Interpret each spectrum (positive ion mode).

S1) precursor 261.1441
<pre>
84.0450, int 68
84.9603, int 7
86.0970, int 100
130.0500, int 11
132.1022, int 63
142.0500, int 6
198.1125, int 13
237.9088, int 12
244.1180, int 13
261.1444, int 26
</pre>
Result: C11H20N2O5, seen as [M+H]+. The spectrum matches gamma-Glutamylleucine, CC(C)CC(N=C(O)CCC(N)C(=O)O)C(=O)O (MSI level 2). A positional isomer or stereoisomer could give the same spectrum. Belongs to Organic acids and derivatives > Carboxylic acids and derivatives. Retention time: 1.9 min.
Peak assignments: 261.1444 C11H21N2O5+ precursor | 244.1180 C11H18NO5+ (loss of NH3) | 198.1125 C10H16NO3+ (loss of CH5NO2) | 142.0500 C6H8NO3+ | 132.1022 C6H14NO2+ | 130.0500 C5H8NO3+ | 86.0970 C5H12N+ | 84.0450 C4H6NO+

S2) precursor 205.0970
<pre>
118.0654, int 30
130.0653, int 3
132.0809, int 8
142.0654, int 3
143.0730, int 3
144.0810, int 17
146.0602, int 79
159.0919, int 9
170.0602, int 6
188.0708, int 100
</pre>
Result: [M+H]+ of Tryptophan (C11H12N2O2); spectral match. c1cccc2[nH]cc(CC(N)C(=O)O)c12 The spectrum does not separate it from O=C(O)CNCc1c[nH]c2ccccc12. (Indoles and derivatives). Retention time: 1.4 min.
Peak assignments: 188.0708 C11H10NO2+ (loss of NH3) | 170.0602 C11H8NO+ (loss of H2O + NH3) | 159.0919 C10H11N2+ (loss of CH2O2) | 146.0602 C9H8NO+ (loss of C2H5NO) | 144.0810 C10H10N+ (loss of CH3NO2) | 142.0654 C10H8N+ (loss of CH5NO2) | 132.0809 C9H10N+ (loss of C2H3NO2) | 130.0653 C9H8N+ (loss of C2H5NO2) | 118.0654 C8H8N+ (loss of C3H5NO2)

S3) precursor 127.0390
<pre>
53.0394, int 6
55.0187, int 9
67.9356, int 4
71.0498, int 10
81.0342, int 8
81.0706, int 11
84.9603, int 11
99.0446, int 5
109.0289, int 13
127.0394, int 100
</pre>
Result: The ion is C6H7O3+. Confidence 1.00. Retention time: 1.9 min.
Peak assignments: 127.0394 C6H7O3+ precursor | 109.0289 C6H5O2+ (loss of H2O) | 99.0446 C5H7O2+ (loss of CO) | 81.0342 C5H5O+ (loss of CH2O2) | 71.0498 C4H7O+ (loss of C2O2) | 55.0187 C3H3O+ (loss of C3H4O2) | 53.0394 C4H5+ (loss of C2H2O3)

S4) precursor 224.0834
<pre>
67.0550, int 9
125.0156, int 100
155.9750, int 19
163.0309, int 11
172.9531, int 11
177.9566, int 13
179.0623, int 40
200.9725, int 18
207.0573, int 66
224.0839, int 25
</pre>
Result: The ion is C12H15ClNO+. Class: Benzene and substituted derivatives. Confidence 1.00. Retention time: 1.3 min.
Peak assignments: 224.0839 C12H15ClNO+ precursor | 207.0573 C12H12ClO+ (loss of NH3) | 179.0623 C11H12Cl+ (loss of CH3NO) | 163.0309 C10H8Cl+ (loss of C2H7NO) | 125.0156 C7H6Cl+ (loss of C5H9NO) | 67.0550 C5H7+

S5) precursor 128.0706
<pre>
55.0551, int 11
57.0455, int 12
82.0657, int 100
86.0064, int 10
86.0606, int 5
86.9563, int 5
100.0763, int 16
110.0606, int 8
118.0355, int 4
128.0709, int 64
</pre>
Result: The ion is C6H10NO2+. Confidence 1.00. Retention time: 1.8 min.
Peak assignments: 128.0709 C6H10NO2+ precursor | 110.0606 C6H8NO+ (loss of H2O) | 100.0763 C5H10NO+ (loss of CO) | 86.0606 C4H8NO+ (loss of C2H2O) | 82.0657 C5H8N+ (loss of CH2O2) | 55.0551 C4H7+ (loss of C2H3NO2)

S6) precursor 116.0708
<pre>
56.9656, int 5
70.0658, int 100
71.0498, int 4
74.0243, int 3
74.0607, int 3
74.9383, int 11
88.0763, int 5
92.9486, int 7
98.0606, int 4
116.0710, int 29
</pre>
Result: The ion is C5H10NO2+. Class: Carboxylic acids and derivatives. May be an in-source fragment. Confidence 1.00. Retention time: 1.1 min.
Peak assignments: 116.0710 C5H10NO2+ precursor | 88.0763 C4H10NO+ (loss of CO) | 71.0498 C4H7O+ (loss of CH3NO) | 70.0658 C4H8N+ (loss of CH2O2)

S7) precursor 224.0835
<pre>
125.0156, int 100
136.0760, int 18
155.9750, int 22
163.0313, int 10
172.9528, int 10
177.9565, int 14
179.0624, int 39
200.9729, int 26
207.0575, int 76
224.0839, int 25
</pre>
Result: Best structure, with high confidence: Norketamine, NC1(c2ccccc2Cl)CCCCC1=O (C12H14ClNO, [M+H]+). Class: Benzene and substituted derivatives. Confidence 0.97. Retention time: 1.8 min.
Possible structures for C12H14ClNO [M+H]+ (probability): Norketamine, NC1(c2ccccc2Cl)CCCCC1=O (97%) | other (3%)
Peak assignments: 224.0839 C12H15ClNO+ precursor | 207.0575 C12H12ClO+ (loss of NH3) | 179.0624 C11H12Cl+ (loss of CH3NO) | 163.0313 C10H8Cl+ (loss of C2H7NO) | 136.0760 C8H10NO+ (loss of C4H5Cl) | 125.0156 C7H6Cl+ chlorobenzyl

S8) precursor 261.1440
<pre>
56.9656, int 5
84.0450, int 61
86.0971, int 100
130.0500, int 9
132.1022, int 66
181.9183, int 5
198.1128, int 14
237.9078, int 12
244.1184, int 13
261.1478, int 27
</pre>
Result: Putatively gamma-Glutamylleucine (C11H20N2O5, [M+H]+): CC(C)CC(N=C(O)CCC(N)C(=O)O)C(=O)O Regioisomers cannot be ruled out by MS2. (Organic acids and derivatives > Carboxylic acids and derivatives). Retention time: 1.2 min.
Peak assignments: 261.1478 C11H21N2O5+ precursor | 244.1184 C11H18NO5+ (loss of NH3) | 198.1128 C10H16NO3+ (loss of CH5NO2) | 132.1022 C6H14NO2+ | 130.0500 C5H8NO3+ | 86.0971 C5H12N+ | 84.0450 C4H6NO+

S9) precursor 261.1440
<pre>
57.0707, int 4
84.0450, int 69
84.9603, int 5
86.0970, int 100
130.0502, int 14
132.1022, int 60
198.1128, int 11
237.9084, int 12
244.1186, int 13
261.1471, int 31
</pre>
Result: Neutral formula C11H20N2O5 ([M+H]+); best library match gamma-Glutamylleucine, SMILES C(C(C)C)C(N=C(O)CCC(N)C(=O)O)C(=O)O. A positional isomer or stereoisomer could give the same spectrum. Belongs to Carboxylic acids and derivatives. Retention time: 1.4 min.
Peak assignments: 261.1471 C11H21N2O5+ precursor | 244.1186 C11H18NO5+ (loss of NH3) | 198.1128 C10H16NO3+ (loss of CH5NO2) | 132.1022 C6H14NO2+ | 130.0502 C5H8NO3+ | 86.0970 C5H12N+ | 84.0450 C4H6NO+

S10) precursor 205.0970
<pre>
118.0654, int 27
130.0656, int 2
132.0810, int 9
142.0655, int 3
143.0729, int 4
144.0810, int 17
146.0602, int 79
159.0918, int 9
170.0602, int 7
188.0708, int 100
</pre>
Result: [M+H]+, C11H12N2O2, NC(Cc1c[nH]c2ccccc12)C(=O)O, Tryptophan [level 2] Alternative with the same formula: O=C(O)CNCc1c[nH]c2ccccc12. Compound class: Organoheterocyclic compounds / Indoles and derivatives. Retention time: 1.5 min.
Peak assignments: 188.0708 C11H10NO2+ (loss of NH3) | 170.0602 C11H8NO+ (loss of H2O + NH3) | 159.0918 C10H11N2+ (loss of CH2O2) | 146.0602 C9H8NO+ (loss of C2H5NO) | 144.0810 C10H10N+ (loss of CH3NO2) | 142.0655 C10H8N+ (loss of CH5NO2) | 132.0810 C9H10N+ (loss of C2H3NO2) | 130.0656 C9H8N+ (loss of C2H5NO2) | 118.0654 C8H8N+ (loss of C3H5NO2)

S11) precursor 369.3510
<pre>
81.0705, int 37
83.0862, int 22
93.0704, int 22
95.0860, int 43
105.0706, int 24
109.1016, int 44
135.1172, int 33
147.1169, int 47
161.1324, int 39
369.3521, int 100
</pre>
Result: The ion is C27H45+. Class: Steroids and steroid derivatives. Confidence 1.00. Retention time: 1.6 min.
Peak assignments: 369.3521 C27H45+ precursor | 161.1324 C12H17+ | 147.1169 C11H15+ | 135.1172 C10H15+ | 109.1016 C8H13+ | 105.0706 C8H9+ | 95.0860 C7H11+ | 93.0704 C7H9+ | 83.0862 C6H11+ | 81.0705 C6H9+

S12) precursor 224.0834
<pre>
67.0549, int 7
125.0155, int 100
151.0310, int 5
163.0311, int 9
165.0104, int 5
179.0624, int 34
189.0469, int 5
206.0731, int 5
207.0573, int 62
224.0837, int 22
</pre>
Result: Neutral formula C12H14ClNO ([M+H]+); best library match Norketamine, SMILES NC1(c2ccccc2Cl)CCCCC1=O. Class: Benzene and substituted derivatives. Retention time: 2.2 min.
Peak assignments: 224.0837 C12H15ClNO+ precursor | 207.0573 C12H12ClO+ (loss of NH3) | 206.0731 C12H13ClN+ (loss of H2O) | 189.0469 C12H10Cl+ (loss of H2O + NH3) | 179.0624 C11H12Cl+ (loss of CH3NO) | 165.0104 C9H6ClO+ (loss of C3H9N) | 163.0311 C10H8Cl+ (loss of C2H7NO) | 151.0310 C9H8Cl+ (loss of C3H7NO) | 125.0155 C7H6Cl+ chlorobenzyl | 67.0549 C5H7+

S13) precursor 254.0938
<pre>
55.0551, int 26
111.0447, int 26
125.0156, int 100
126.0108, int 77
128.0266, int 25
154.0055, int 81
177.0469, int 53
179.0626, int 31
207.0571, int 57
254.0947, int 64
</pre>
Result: Ion C13H17ClNO2+, likely [M+H]+ of C13H16ClNO2; structure open. Class: Benzene and substituted derivatives. Confidence 0.97. Retention time: 2.6 min.
Possible structures for C13H16ClNO2 [M+H]+ (probability): Cyclohexanone, 2-(2-chlorophenyl)-6-hydroxy-2-(methylamino), CNC1(c2ccccc2Cl)CCCC(O)C1=O (45%) | 2-(2-chlorophenyl)-2-[hydroxy(methyl)amino]cyclohexan-1-one, CN(O)C1(c2ccccc2Cl)CCCCC1=O (5%) | CNC1(c2ccccc2Cl)CCC(O)CC1=O (4%) | 4-Hydroxyketamine, CNC1(c2ccccc2Cl)CC(O)CCC1=O (4%) | other (42%)
Peak assignments: 254.0947 C13H17ClNO2+ precursor | 207.0571 C12H12ClO+ (loss of CH5NO) | 179.0626 C11H12Cl+ (loss of C2H5NO2) | 177.0469 C11H10Cl+ (loss of C2H7NO2) | 154.0055 C7H5ClNO+ | 128.0266 C6H7ClN+ | 126.0108 C6H5ClN+ | 125.0156 C7H6Cl+ | 111.0447 C6H7O2+ | 55.0551 C4H7+

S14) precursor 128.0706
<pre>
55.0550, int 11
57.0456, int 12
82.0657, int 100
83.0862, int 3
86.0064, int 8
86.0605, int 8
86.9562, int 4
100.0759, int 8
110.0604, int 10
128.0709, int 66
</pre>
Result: The ion is C6H10NO2+. Confidence 1.00. Retention time: 1.6 min.
Peak assignments: 128.0709 C6H10NO2+ precursor | 110.0604 C6H8NO+ (loss of H2O) | 100.0759 C5H10NO+ (loss of CO) | 86.0605 C4H8NO+ (loss of C2H2O) | 82.0657 C5H8N+ (loss of CH2O2) | 55.0550 C4H7+ (loss of C2H3NO2)

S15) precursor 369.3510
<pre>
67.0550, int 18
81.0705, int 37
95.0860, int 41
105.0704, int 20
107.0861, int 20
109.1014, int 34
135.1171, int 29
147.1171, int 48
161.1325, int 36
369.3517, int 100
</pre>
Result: The ion is C27H45+. Class: Steroids and steroid derivatives. Confidence 1.00. Retention time: 1.9 min.
Peak assignments: 369.3517 C27H45+ precursor | 161.1325 C12H17+ | 147.1171 C11H15+ | 135.1171 C10H15+ | 109.1014 C8H13+ | 107.0861 C8H11+ | 105.0704 C8H9+ | 95.0860 C7H11+ | 81.0705 C6H9+ | 67.0550 C5H7+

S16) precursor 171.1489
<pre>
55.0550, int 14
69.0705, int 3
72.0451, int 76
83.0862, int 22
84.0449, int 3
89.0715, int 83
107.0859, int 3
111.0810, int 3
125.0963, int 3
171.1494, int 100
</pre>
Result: Ion C9H19N2O+, likely [M+H]+ of C9H18N2O; structure open. Confidence 0.91. Retention time: 2.5 min.
Possible structures for C9H18N2O [M+H]+ (probability): 3-Cyclohexyl-1,1-dimethylurea, CN(C)C(=O)NC1CCCCC1 (40%) | other (60%)
Peak assignments: 171.1494 C9H19N2O+ precursor | 89.0715 C3H9N2O+ (loss of C6H10) | 83.0862 C6H11+ (loss of C3H8N2O) | 72.0451 C3H6NO+ (loss of C6H13N) | 55.0550 C4H7+

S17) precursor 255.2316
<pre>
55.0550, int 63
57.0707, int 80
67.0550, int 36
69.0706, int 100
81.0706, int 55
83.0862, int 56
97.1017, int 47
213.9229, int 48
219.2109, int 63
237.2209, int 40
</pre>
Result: The ion is C16H31O2+. Class: Fatty Acyls. Confidence 1.00. Retention time: 1.7 min.
Peak assignments: 219.2109 C16H27+ (loss of 2 H2O) | 97.1017 C7H13+ | 83.0862 C6H11+ | 81.0706 C6H9+ | 69.0706 C5H9+ | 67.0550 C5H7+ | 57.0707 C4H9+ | 55.0550 C4H7+

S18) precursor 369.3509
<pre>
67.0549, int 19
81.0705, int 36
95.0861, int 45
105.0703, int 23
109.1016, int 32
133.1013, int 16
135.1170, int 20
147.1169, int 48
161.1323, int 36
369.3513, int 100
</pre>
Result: The ion is C27H45+. Class: Steroids and steroid derivatives. Confidence 1.00. Retention time: 1.2 min.
Possible structures (probability): Cholestan-3-One, CC(C)CCCC(C)C1CCC2C3CCC4CC(=O)CCC4(C)C3CCC12C as [M+H-H2O]+ (18%) | 5-beta-cholestan-3-beta,6-beta-diol, CC(C)CCCC(C)C1CCC2C3CC(O)C4CC(O)CCC4(C)C3CCC12C as [M+H-2H2O]+ (7%) | 5beta-cholestane-3alpha,7alpha-diol, CC(C)CCCC(C)C1CCC2C3C(O)CC4CC(O)CCC4(C)C3CCC12C as [M+H-2H2O]+ (6%) | 5alpha-Hydroxycholesterol, CC(C)CCCC(C)C1CCC2C3CCC4(O)CC(O)CCC4(C)C3CCC12C as [M+H-2H2O]+ (6%) | CC(C)CCCC(C)C1CCC2C3CCC4CC(O)CC(O)C4(C)C3CCC12C as [M+H-2H2O]+ (5%) | other (58%)
Peak assignments: 369.3513 C27H45+ precursor | 161.1323 C12H17+ | 147.1169 C11H15+ | 135.1170 C10H15+ | 133.1013 C10H13+ | 109.1016 C8H13+ | 105.0703 C8H9+ | 95.0861 C7H11+ | 81.0705 C6H9+ | 67.0549 C5H7+

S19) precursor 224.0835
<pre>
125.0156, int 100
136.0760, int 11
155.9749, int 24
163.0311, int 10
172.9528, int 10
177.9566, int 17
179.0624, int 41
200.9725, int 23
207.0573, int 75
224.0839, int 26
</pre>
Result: Best structure, with high confidence: Norketamine, NC1(c2ccccc2Cl)CCCCC1=O (C12H14ClNO, [M+H]+). Class: Benzene and substituted derivatives. Confidence 0.97. Retention time: 1.6 min.
Possible structures for C12H14ClNO [M+H]+ (probability): Norketamine, NC1(c2ccccc2Cl)CCCCC1=O (97%) | other (3%)
Peak assignments: 224.0839 C12H15ClNO+ precursor | 207.0573 C12H12ClO+ (loss of NH3) | 179.0624 C11H12Cl+ (loss of CH3NO) | 163.0311 C10H8Cl+ (loss of C2H7NO) | 136.0760 C8H10NO+ (loss of C4H5Cl) | 125.0156 C7H6Cl+ chlorobenzyl

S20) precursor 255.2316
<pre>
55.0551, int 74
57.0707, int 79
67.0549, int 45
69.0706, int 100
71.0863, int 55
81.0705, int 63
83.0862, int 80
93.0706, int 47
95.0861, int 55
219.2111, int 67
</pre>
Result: The ion is C16H31O2+. Class: Fatty Acyls. Confidence 1.00. Retention time: 1.3 min.
Peak assignments: 219.2111 C16H27+ (loss of 2 H2O) | 95.0861 C7H11+ | 93.0706 C7H9+ | 83.0862 C6H11+ | 81.0705 C6H9+ | 71.0863 C5H11+ | 69.0706 C5H9+ | 67.0549 C5H7+ | 57.0707 C4H9+ | 55.0551 C4H7+

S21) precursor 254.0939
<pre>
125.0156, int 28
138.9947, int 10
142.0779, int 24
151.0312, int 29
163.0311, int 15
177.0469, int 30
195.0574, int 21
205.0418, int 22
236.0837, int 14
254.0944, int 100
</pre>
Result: Ion C13H17ClNO2+, likely [M+H]+ of C13H16ClNO2; structure open. Class: Benzene and substituted derivatives. Confidence 0.99. Retention time: 1.2 min.
Possible structures for C13H16ClNO2 [M+H]+ (probability): Cyclohexanone, 2-(2-chlorophenyl)-6-hydroxy-2-(methylamino), CNC1(c2ccccc2Cl)CCCC(O)C1=O (35%) | 4-Hydroxyketamine, CNC1(c2ccccc2Cl)CC(O)CCC1=O (12%) | CNC1(c2ccccc2Cl)CCC(O)CC1=O (11%) | other (42%)
Peak assignments: 254.0944 C13H17ClNO2+ precursor | 236.0837 C13H15ClNO+ (loss of H2O) | 205.0418 C12H10ClO+ (loss of CH7NO) | 195.0574 C11H12ClO+ (loss of C2H5NO) | 177.0469 C11H10Cl+ (loss of C2H7NO2) | 163.0311 C10H8Cl+ (loss of C3H9NO2) | 151.0312 C9H8Cl+ | 142.0779 C11H10+• | 138.9947 C7H4ClO+ | 125.0156 C7H6Cl+

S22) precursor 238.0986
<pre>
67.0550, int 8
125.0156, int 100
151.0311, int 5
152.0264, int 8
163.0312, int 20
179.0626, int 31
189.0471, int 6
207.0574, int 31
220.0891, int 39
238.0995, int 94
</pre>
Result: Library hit: Ketamine; C13H16ClNO; [M+H]+; C1CCC(NC)(c2ccccc2Cl)C(=O)C1. (Benzenoids > Benzene and substituted derivatives). Retention time: 2.4 min.
Peak assignments: 238.0995 C13H17ClNO+ precursor | 220.0891 C13H15ClN+ (loss of H2O) | 207.0574 C12H12ClO+ (loss of CH5N) | 189.0471 C12H10Cl+ (loss of CH7NO) | 179.0626 C11H12Cl+ (loss of C2H5NO) | 163.0312 C10H8Cl+ (loss of C3H9NO) | 152.0264 C8H7ClN+ (loss of C5H10O) | 151.0311 C9H8Cl+ (loss of C4H9NO) | 125.0156 C7H6Cl+ chlorobenzyl | 67.0550 C5H7+

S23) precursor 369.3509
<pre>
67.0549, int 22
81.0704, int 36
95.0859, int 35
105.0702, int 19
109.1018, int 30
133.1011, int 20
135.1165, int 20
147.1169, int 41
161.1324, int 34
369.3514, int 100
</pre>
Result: The ion is C27H45+. Class: Steroids and steroid derivatives. Confidence 1.00. Retention time: 1.4 min.
Peak assignments: 369.3514 C27H45+ precursor | 161.1324 C12H17+ | 147.1169 C11H15+ | 135.1165 C10H15+ | 133.1011 C10H13+ | 109.1018 C8H13+ | 105.0702 C8H9+ | 95.0859 C7H11+ | 81.0704 C6H9+ | 67.0549 C5H7+

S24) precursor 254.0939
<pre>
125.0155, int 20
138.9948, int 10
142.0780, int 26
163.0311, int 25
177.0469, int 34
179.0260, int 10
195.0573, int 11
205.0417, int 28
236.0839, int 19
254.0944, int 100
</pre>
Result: Ion C13H17ClNO2+, likely [M+H]+ of C13H16ClNO2; structure open. Confidence 0.95. Retention time: 2.0 min.
Possible structures for C13H16ClNO2 [M+H]+ (probability): Cyclohexanone, 2-(2-chlorophenyl)-6-hydroxy-2-(methylamino), CNC1(c2ccccc2Cl)CCCC(O)C1=O (29%) | CNC1(c2ccccc2Cl)CCC(O)CC1=O (18%) | 4-Hydroxyketamine, CNC1(c2ccccc2Cl)CC(O)CCC1=O (13%) | other (40%)
Peak assignments: 254.0944 C13H17ClNO2+ precursor | 236.0839 C13H15ClNO+ (loss of H2O) | 205.0417 C12H10ClO+ (loss of CH7NO) | 195.0573 C11H12ClO+ (loss of C2H5NO) | 179.0260 C10H8ClO+ (loss of C3H9NO) | 177.0469 C11H10Cl+ (loss of C2H7NO2) | 163.0311 C10H8Cl+ (loss of C3H9NO2) | 142.0780 C11H10+• | 138.9948 C7H4ClO+ | 125.0155 C7H6Cl+

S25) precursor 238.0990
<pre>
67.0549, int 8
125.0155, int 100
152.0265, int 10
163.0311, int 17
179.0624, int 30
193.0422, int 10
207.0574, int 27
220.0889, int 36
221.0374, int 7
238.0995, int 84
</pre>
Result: Best structure, with high confidence: Ketamine, CNC1(c2ccccc2Cl)CCCCC1=O (C13H16ClNO, [M+H]+). Class: Benzene and substituted derivatives. Confidence 0.95. Retention time: 1.1 min.
Possible structures for C13H16ClNO [M+H]+ (probability): Ketamine, CNC1(c2ccccc2Cl)CCCCC1=O (95%) | other (5%)
Peak assignments: 238.0995 C13H17ClNO+ precursor | 220.0889 C13H15ClN+ (loss of H2O) | 207.0574 C12H12ClO+ (loss of CH5N) | 193.0422 C11H10ClO+ (loss of C2H7N) | 179.0624 C11H12Cl+ (loss of C2H5NO) | 163.0311 C10H8Cl+ (loss of C3H9NO) | 152.0265 C8H7ClN+ (loss of C5H10O) | 125.0155 C7H6Cl+ chlorobenzyl | 67.0549 C5H7+

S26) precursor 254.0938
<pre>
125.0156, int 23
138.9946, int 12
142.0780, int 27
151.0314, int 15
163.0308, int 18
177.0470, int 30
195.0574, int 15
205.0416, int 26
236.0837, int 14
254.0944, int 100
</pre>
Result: Ion C13H17ClNO2+, likely [M+H]+ of C13H16ClNO2; structure open. Confidence 0.95. Retention time: 1.6 min.
Possible structures for C13H16ClNO2 [M+H]+ (probability): Cyclohexanone, 2-(2-chlorophenyl)-6-hydroxy-2-(methylamino), CNC1(c2ccccc2Cl)CCCC(O)C1=O (29%) | CNC1(c2ccccc2Cl)CCC(O)CC1=O (18%) | 4-Hydroxyketamine, CNC1(c2ccccc2Cl)CC(O)CCC1=O (13%) | other (40%)
Peak assignments: 254.0944 C13H17ClNO2+ precursor | 236.0837 C13H15ClNO+ (loss of H2O) | 205.0416 C12H10ClO+ (loss of CH7NO) | 195.0574 C11H12ClO+ (loss of C2H5NO) | 177.0470 C11H10Cl+ (loss of C2H7NO2) | 163.0308 C10H8Cl+ (loss of C3H9NO2) | 151.0314 C9H8Cl+ | 142.0780 C11H10+• | 138.9946 C7H4ClO+ | 125.0156 C7H6Cl+

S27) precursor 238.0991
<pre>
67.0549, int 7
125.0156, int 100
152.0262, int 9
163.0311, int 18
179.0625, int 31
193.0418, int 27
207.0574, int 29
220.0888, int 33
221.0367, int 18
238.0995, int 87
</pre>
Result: Level 3: C13H16ClNO | [M+H]+ | Ketamine or isomer | CNC1(c2ccccc2Cl)CCCCC1=O. Compound class: Benzenoids > Benzene and substituted derivatives. Retention time: 1.8 min.
Peak assignments: 238.0995 C13H17ClNO+ precursor | 220.0888 C13H15ClN+ (loss of H2O) | 207.0574 C12H12ClO+ (loss of CH5N) | 179.0625 C11H12Cl+ (loss of C2H5NO) | 163.0311 C10H8Cl+ (loss of C3H9NO) | 152.0262 C8H7ClN+ (loss of C5H10O) | 125.0156 C7H6Cl+ | 67.0549 C5H7+

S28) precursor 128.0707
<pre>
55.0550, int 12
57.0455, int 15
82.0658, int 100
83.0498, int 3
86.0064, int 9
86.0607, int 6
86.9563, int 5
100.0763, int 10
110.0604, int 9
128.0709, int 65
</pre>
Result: The ion is C6H10NO2+. Confidence 1.00. Retention time: 1.2 min.
Peak assignments: 128.0709 C6H10NO2+ precursor | 110.0604 C6H8NO+ (loss of H2O) | 100.0763 C5H10NO+ (loss of CO) | 86.0607 C4H8NO+ (loss of C2H2O) | 82.0658 C5H8N+ (loss of CH2O2) | 55.0550 C4H7+ (loss of C2H3NO2)

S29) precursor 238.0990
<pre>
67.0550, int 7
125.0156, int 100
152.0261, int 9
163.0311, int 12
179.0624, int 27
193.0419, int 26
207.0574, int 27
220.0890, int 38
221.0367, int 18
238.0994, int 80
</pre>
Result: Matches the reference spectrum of Ketamine. Formula C13H16ClNO, ion [M+H]+, structure C1(NC)(c2ccccc2Cl)CCCCC1=O. Belongs to Benzenoids > Benzene and substituted derivatives. Retention time: 1.5 min.
Peak assignments: 238.0994 C13H17ClNO+ precursor | 220.0890 C13H15ClN+ (loss of H2O) | 207.0574 C12H12ClO+ (loss of CH5N) | 179.0624 C11H12Cl+ (loss of C2H5NO) | 163.0311 C10H8Cl+ (loss of C3H9NO) | 152.0261 C8H7ClN+ (loss of C5H10O) | 125.0156 C7H6Cl+ chlorobenzyl | 67.0550 C5H7+

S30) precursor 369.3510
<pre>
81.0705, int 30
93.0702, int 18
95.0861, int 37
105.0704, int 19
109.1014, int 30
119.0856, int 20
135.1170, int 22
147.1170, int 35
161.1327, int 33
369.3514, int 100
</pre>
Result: The ion is C27H45+. Class: Steroids and steroid derivatives. Confidence 1.00. Retention time: 1.7 min.
Peak assignments: 369.3514 C27H45+ precursor | 161.1327 C12H17+ | 147.1170 C11H15+ | 135.1170 C10H15+ | 119.0856 C9H11+ | 109.1014 C8H13+ | 105.0704 C8H9+ | 95.0861 C7H11+ | 93.0702 C7H9+ | 81.0705 C6H9+

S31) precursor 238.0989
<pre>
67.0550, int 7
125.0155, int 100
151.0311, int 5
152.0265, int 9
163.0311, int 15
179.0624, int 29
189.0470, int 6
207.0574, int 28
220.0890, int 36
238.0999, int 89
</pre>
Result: Neutral formula C13H16ClNO ([M+H]+); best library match Ketamine, SMILES C1CCCC(=O)C1(NC)c1ccccc1Cl. Belongs to Benzenoids > Benzene and substituted derivatives. Retention time: 2.6 min.
Peak assignments: 238.0999 C13H17ClNO+ precursor | 220.0890 C13H15ClN+ (loss of H2O) | 207.0574 C12H12ClO+ (loss of CH5N) | 189.0470 C12H10Cl+ (loss of CH7NO) | 179.0624 C11H12Cl+ (loss of C2H5NO) | 163.0311 C10H8Cl+ (loss of C3H9NO) | 152.0265 C8H7ClN+ (loss of C5H10O) | 151.0311 C9H8Cl+ (loss of C4H9NO) | 125.0155 C7H6Cl+ chlorobenzyl | 67.0550 C5H7+

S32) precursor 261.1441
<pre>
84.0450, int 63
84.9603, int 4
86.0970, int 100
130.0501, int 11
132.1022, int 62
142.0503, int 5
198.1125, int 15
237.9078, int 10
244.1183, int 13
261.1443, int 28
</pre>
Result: C11H20N2O5, seen as [M+H]+. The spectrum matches gamma-Glutamylleucine, CC(C)CC(N=C(O)CCC(N)C(=O)O)C(=O)O (MSI level 2). A positional isomer or stereoisomer could give the same spectrum. (Organic acids and derivatives > Carboxylic acids and derivatives). Retention time: 1.8 min.
Peak assignments: 261.1443 C11H21N2O5+ precursor | 244.1183 C11H18NO5+ (loss of NH3) | 198.1125 C10H16NO3+ (loss of CH5NO2) | 142.0503 C6H8NO3+ | 132.1022 C6H14NO2+ | 130.0501 C5H8NO3+ | 86.0970 C5H12N+ | 84.0450 C4H6NO+

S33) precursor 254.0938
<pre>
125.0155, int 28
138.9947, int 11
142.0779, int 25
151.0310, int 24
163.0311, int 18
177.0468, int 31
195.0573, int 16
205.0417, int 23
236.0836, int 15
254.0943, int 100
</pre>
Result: Ion C13H17ClNO2+, likely [M+H]+ of C13H16ClNO2; structure open. Class: Benzene and substituted derivatives. Confidence 0.99. Retention time: 1.4 min.
Possible structures for C13H16ClNO2 [M+H]+ (probability): Cyclohexanone, 2-(2-chlorophenyl)-6-hydroxy-2-(methylamino), CNC1(c2ccccc2Cl)CCCC(O)C1=O (35%) | 4-Hydroxyketamine, CNC1(c2ccccc2Cl)CC(O)CCC1=O (12%) | CNC1(c2ccccc2Cl)CCC(O)CC1=O (11%) | other (42%)
Peak assignments: 254.0943 C13H17ClNO2+ precursor | 236.0836 C13H15ClNO+ (loss of H2O) | 205.0417 C12H10ClO+ (loss of CH7NO) | 195.0573 C11H12ClO+ (loss of C2H5NO) | 177.0468 C11H10Cl+ (loss of C2H7NO2) | 163.0311 C10H8Cl+ (loss of C3H9NO2) | 151.0310 C9H8Cl+ | 142.0779 C11H10+• | 138.9947 C7H4ClO+ | 125.0155 C7H6Cl+

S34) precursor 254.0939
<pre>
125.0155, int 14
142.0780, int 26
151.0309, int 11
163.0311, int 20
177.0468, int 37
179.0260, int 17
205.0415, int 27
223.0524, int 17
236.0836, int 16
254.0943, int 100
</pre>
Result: Ion C13H17ClNO2+, likely [M+H]+ of C13H16ClNO2; structure open. Confidence 0.95. Retention time: 1.8 min.
Possible structures for C13H16ClNO2 [M+H]+ (probability): Cyclohexanone, 2-(2-chlorophenyl)-6-hydroxy-2-(methylamino), CNC1(c2ccccc2Cl)CCCC(O)C1=O (29%) | CNC1(c2ccccc2Cl)CCC(O)CC1=O (18%) | 4-Hydroxyketamine, CNC1(c2ccccc2Cl)CC(O)CCC1=O (13%) | other (40%)
Peak assignments: 254.0943 C13H17ClNO2+ precursor | 236.0836 C13H15ClNO+ (loss of H2O) | 223.0524 C12H12ClO2+ (loss of CH5N) | 205.0415 C12H10ClO+ (loss of CH7NO) | 179.0260 C10H8ClO+ (loss of C3H9NO) | 177.0468 C11H10Cl+ (loss of C2H7NO2) | 163.0311 C10H8Cl+ (loss of C3H9NO2) | 151.0309 C9H8Cl+ | 142.0780 C11H10+• | 125.0155 C7H6Cl+

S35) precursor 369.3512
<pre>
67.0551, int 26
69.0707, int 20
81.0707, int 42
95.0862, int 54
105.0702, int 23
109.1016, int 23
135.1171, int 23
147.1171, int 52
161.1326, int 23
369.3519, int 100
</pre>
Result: Formula only (level 4): ion C27H45+; adduct uncertain. Retention time: 2.2 min.
Peak assignments: 369.3519 C27H45+ precursor | 161.1326 C12H17+ | 147.1171 C11H15+ | 135.1171 C10H15+ | 109.1016 C8H13+ | 105.0702 C8H9+ | 95.0862 C7H11+ | 81.0707 C6H9+ | 69.0707 C5H9+ | 67.0551 C5H7+

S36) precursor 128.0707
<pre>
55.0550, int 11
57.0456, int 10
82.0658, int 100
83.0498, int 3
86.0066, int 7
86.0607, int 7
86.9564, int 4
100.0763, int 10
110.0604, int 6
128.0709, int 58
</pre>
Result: The ion is C6H10NO2+. Confidence 1.00. Retention time: 2.0 min.
Peak assignments: 128.0709 C6H10NO2+ precursor | 110.0604 C6H8NO+ (loss of H2O) | 100.0763 C5H10NO+ (loss of CO) | 86.0607 C4H8NO+ (loss of C2H2O) | 82.0658 C5H8N+ (loss of CH2O2) | 55.0550 C4H7+ (loss of C2H3NO2)

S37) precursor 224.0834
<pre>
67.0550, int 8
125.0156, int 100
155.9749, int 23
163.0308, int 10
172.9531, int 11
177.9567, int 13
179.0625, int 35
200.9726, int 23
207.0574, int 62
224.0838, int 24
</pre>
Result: The ion is C12H15ClNO+. Class: Benzene and substituted derivatives. Confidence 1.00. Retention time: 1.1 min.
Peak assignments: 224.0838 C12H15ClNO+ precursor | 207.0574 C12H12ClO+ (loss of NH3) | 179.0625 C11H12Cl+ (loss of CH3NO) | 163.0308 C10H8Cl+ (loss of C2H7NO) | 125.0156 C7H6Cl+ (loss of C5H9NO) | 67.0550 C5H7+

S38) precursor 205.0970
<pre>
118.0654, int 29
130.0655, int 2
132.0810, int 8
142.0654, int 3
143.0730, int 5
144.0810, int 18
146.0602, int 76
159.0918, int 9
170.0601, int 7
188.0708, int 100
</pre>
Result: [M+H]+, C11H12N2O2, NC(Cc1c[nH]c2ccccc12)C(=O)O, Tryptophan [level 2] The isomer O=C(O)CNCc1c[nH]c2ccccc12 fits about as well. Belongs to Organoheterocyclic compounds / Indoles and derivatives. Retention time: 1.2 min.
Peak assignments: 188.0708 C11H10NO2+ (loss of NH3) | 170.0601 C11H8NO+ (loss of H2O + NH3) | 159.0918 C10H11N2+ (loss of CH2O2) | 146.0602 C9H8NO+ (loss of C2H5NO) | 144.0810 C10H10N+ (loss of CH3NO2) | 142.0654 C10H8N+ (loss of CH5NO2) | 132.0810 C9H10N+ (loss of C2H3NO2) | 130.0655 C9H8N+ (loss of C2H5NO2) | 118.0654 C8H8N+ (loss of C3H5NO2)

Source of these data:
Species: Mus musculus
Acquired on: Q Exactive Plus
Study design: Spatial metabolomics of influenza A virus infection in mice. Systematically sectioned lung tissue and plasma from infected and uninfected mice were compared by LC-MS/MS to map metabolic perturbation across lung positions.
This injection: latitude and longitude as deposited: 35.19 N, 97.44 W; material: plasma; extract: methanol-water then dichloromethane-methanol; health: healthy; treatment: uninfected control; method: C8 reverse phase, positive polarity, ddMS2, Q Exactive Plus
Study: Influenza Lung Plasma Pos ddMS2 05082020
